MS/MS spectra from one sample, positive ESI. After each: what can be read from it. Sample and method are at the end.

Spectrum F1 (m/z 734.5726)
119.081 11
135.077 10
175.131 9
184.073 100 C5H15NO4P+
184.111 9 C13H14N+
185.078 8
279.183 12 C16H25NO3+•
303.236 10
310.058 11
316.323 27 C19H42NO2+
317.332 14
321.239 9
325.152 8
341.309 8
393.146 9
404.822 8
413.277 8
437.203 13
438.202 15
442.996 10
482.956 8
547.517 8 C33H72O3P+
Interpretation: Level 3: PC 32:0 | C40H80NO8P | [M+H]+. Observed at 361 s.

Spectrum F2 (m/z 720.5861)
89.108 6
104.111 7
109.104 7
125.005 7
133.088 7
170.068 7
184.074 100 C5H15NO4P+
185.078 10
199.059 7
251.242 6
270.312 6
343.306 6
345.231 7
377.260 6
393.295 7
419.185 19
420.203 7
457.132 6
467.243 6
528.349 6
534.471 6
578.507 8
Interpretation: Lipid: PC O-32:0 (C40H82NO7P, [M+H]+). Observed at 418 s.

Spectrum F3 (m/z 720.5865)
81.055 7
104.103 7
129.056 6
184.072 100 C5H15NO4P+
185.080 10 C9H13O4+
186.078 7
266.214 6
304.148 7
305.922 8
323.252 6
334.256 6
336.224 6
349.120 7
375.141 7
397.391 6
503.314 8
535.469 6
577.526 14
578.530 6
605.528 9 C35H74O5P+
605.572 6
720.576 11
Interpretation: Level 3: PC O-32:0 | C40H82NO7P | [M+H]+. Observed at 423 s.

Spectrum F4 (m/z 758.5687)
104.057 8
134.026 9
135.121 8
163.002 10
166.100 9
180.919 8
184.075 100 C12H10NO+
185.072 16
185.111 8
189.065 8
225.184 9 C14H25O2+
326.890 9
371.156 9
437.269 9 C21H42O7P+
482.528 15 C32H68NO+
483.538 8
494.570 22
510.566 9
530.510 8
591.483 9
693.184 9
758.565 11 C42H81NO8P+ (precursor)
Interpretation: phosphatidylcholine; PC 34:2; C42H80NO8P; [M+H]+. Observed at 765 s.

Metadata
Source given for the study: Pseudomonas aeruginosa group
MS platform: maXis
Run details: setting: pH 7; health: cystic fibrosis; material: sputum culture in artificial CF medium
Dataset: WinCF pH Experiments
